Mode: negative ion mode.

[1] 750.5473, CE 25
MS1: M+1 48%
140.0114 / 2.2, 196.0384 / 2.4, 205.1961 / 1.1, 227.2021 / 1.3, 255.2332 / 1.2
259.2439 / 6.0 "C19H31-", 303.2340 / 100.0 "C20H31O2-", 305.2498 / 29.4 "C20H33O2-", 331.2657 / 11.2 "C22H35O2-", 436.2869 / 1.4
444.2910 / 1.1, 446.3045 / 3.9, 462.3018 / 3.0, 464.3166 / 12.4 "C23H47NO6P-", 750.5469 / 21.9 "C43H77NO7P- precursor"
-> The ion is C43H77NO7P-. Class: Glycerophospholipids. (p = 1.00). RT 11.4 min.

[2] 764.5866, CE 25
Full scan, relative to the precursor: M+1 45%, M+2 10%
227.2019 / 3.3 "C14H27O2-", 241.2190 / 1.2, 255.2338 / 100.0 "C16H31O2-", 256.2361 / 1.8, 281.2486 / 1.3
303.2343 / 9.6 "C20H31O2-", 305.2497 / 3.4, 319.2669 / 2.3, 329.2523 / 2.0, 331.2656 / 32.8 "C22H35O2-"
448.3210 / 1.9 "C23H47NO5P-", 450.3010 / 3.0 "C22H45NO6P-", 466.3322 / 7.0 "C23H49NO6P-", 704.5630 / 43.2 "C39H79NO7P- loss of C2H4O2"
-> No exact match. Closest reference: PE O-36:1;O2 ([M-H]- 762.5654), shifted by +2.0157 (+H2). (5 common, 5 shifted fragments) That gives C41H84NO9P ([M-H]-). The formula is firmer than the structure. RT 11.4 min.

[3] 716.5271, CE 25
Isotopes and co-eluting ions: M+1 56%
78.9584 / 1.9, 140.0113 / 2.6, 196.0390 / 1.8, 241.2188 / 2.6, 253.2181 / 42.8 "C16H29O2-"
255.2338 / 100.0 "C16H31O2-", 267.2347 / 3.6, 269.2496 / 64.7 "C17H33O2-", 281.2496 / 94.3 "C18H33O2-", 282.2536 / 5.6
283.2654 / 13.9 "C18H35O2-", 334.0206 / 1.4, 446.3073 / 2.0, 452.2817 / 4.1, 460.3259 / 2.8
464.3168 / 5.1 "C23H47NO6P-", 476.8206 / 1.4, 478.3321 / 5.5 "C24H49NO6P-", 480.3128 / 1.6
-> Level 3: PE 16:0_18:1 | C39H76NO8P | [M-H]-. RT 11.5 min.

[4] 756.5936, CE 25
140.0113 / 2.5, 196.0382 / 1.6, 253.2176 / 1.6, 267.2339 / 8.9 "C17H31O2-", 279.2341 / 4.9 "C18H31O2-"
281.2496 / 100.0 "C18H33O2-", 295.2653 / 40.2 "C19H35O2-", 307.2654 / 20.1 "C20H35O2-", 309.2806 / 4.1 "C20H37O2-", 466.3342 / 1.6
478.2967 / 1.1, 492.3018 / 1.9, 492.3536 / 1.8
-> C43H83NO7P-; most likely C43H84NO7P as [M-H]-. No structure assigned. Class: Glycerophospholipids. (p = 0.94). RT 11.5 min.

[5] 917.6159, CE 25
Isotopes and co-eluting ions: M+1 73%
78.9585 / 5.4 "O3P-", 152.9958 / 14.8 "C3H6O5P-", 174.8648 / 4.8, 223.0020 / 8.1 "C6H8O7P-", 234.0933 / 5.8
241.0125 / 29.8 "C6H10O8P-", 281.2498 / 15.4 "C18H33O2-", 283.2654 / 7.7 "C18H35O2-", 301.9494 / 8.4, 335.3020 / 8.5
337.3134 / 13.0, 363.3277 / 7.3 "C24H43O2-", 365.3449 / 6.1, 419.2583 / 6.9 "C21H40O6P-", 423.4024 / 5.0
469.0840 / 5.8, 917.6161 / 100.0 "C49H90O13P- precursor"
-> phosphatidylinositol; PI 18:1_22:1; C49H91O13P; [M-H]-. Double-bond positions are not determined. RT 11.5 min.

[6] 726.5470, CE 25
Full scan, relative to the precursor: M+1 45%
140.0107 / 1.2, 281.2495 / 100.0 "C18H33O2-", 444.2898 / 3.0, 462.3013 / 7.5 "C23H45NO6P-", 726.5477 / 15.6 "C41H77NO7P- precursor"
-> Lipid PE O-36:3 (C41H78NO7P, [M-H]-); chains and positions are not fixed. (p = 0.98). RT 11.5 min.

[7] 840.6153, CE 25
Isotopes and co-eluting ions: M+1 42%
205.1957 / 3.0, 259.2444 / 6.5 "C19H31-", 279.2356 / 4.5, 281.2500 / 6.0 "C18H33O2-", 283.2650 / 5.0 "C18H35O2-"
301.9019 / 3.4, 303.2340 / 100.0 "C20H31O2-", 305.2492 / 8.0 "C20H33O2-", 307.2653 / 50.9 "C20H35O2-", 322.3479 / 2.4
331.2657 / 19.5 "C22H35O2-", 333.2813 / 24.4 "C22H37O2-", 387.8094 / 2.2, 419.2586 / 3.9, 466.3323 / 3.1
490.3353 / 3.5, 494.3608 / 10.4, 677.1915 / 2.3, 753.5459 / 3.6, 780.5944 / 76.3 "C45H83NO7P- loss of C2H4O2"
-> C47H87NO9P-; most likely C46H86NO7P as [M+HCOO]-. No structure assigned. Class: Glycerophospholipids. (p = 0.92). RT 11.5 min.

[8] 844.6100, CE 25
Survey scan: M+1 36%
119.0348 / 3.7, 168.0431 / 7.9 "C4H11NO4P-", 219.7736 / 3.3, 253.2159 / 5.4, 255.2339 / 12.7 "C16H31O2-"
267.2339 / 11.7 "C17H31O2-", 269.2499 / 9.0 "C17H33O2-", 279.2346 / 28.6 "C18H31O2-", 281.2497 / 100.0 "C18H33O2-", 283.2647 / 16.0 "C18H35O2-"
293.2497 / 43.2 "C19H33O2-", 295.2647 / 61.3 "C19H35O2-", 297.2818 / 8.7 "C19H37O2-", 301.9033 / 11.0, 303.2336 / 5.6 "C20H31O2-"
307.2662 / 28.2 "C20H35O2-", 308.2677 / 14.4, 309.2776 / 11.9, 321.2816 / 17.5 "C21H37O2-", 329.2491 / 32.9 "C22H33O2-"
368.8671 / 3.7, 464.3199 / 5.8, 508.3458 / 4.1, 520.3484 / 4.2, 636.5916 / 4.1
776.5611 / 18.5 "C45H79NO7P- loss of CH8O3", 784.5928 / 81.9, 798.6608 / 6.7
-> Lipid: PC 18:1_19:1 (C45H86NO8P, [M+HCOO]-). Chain lengths come from the fragments; sn-positions and double-bond positions are open. RT 11.5 min.

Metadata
Sample origin: Homo sapiens
Mass spectrometer: ABI Sciex 6600 TripleTOF
Run details: genotype: circLARP2 knockout; strain: PLC/PRF/5 (PLC) hepatocellular carcinoma cell line; material: Cultured cells; chromatography: HILIC; ACQUITY UPLC BEH Amide (100 x 2.1mm,1.7um)
Study: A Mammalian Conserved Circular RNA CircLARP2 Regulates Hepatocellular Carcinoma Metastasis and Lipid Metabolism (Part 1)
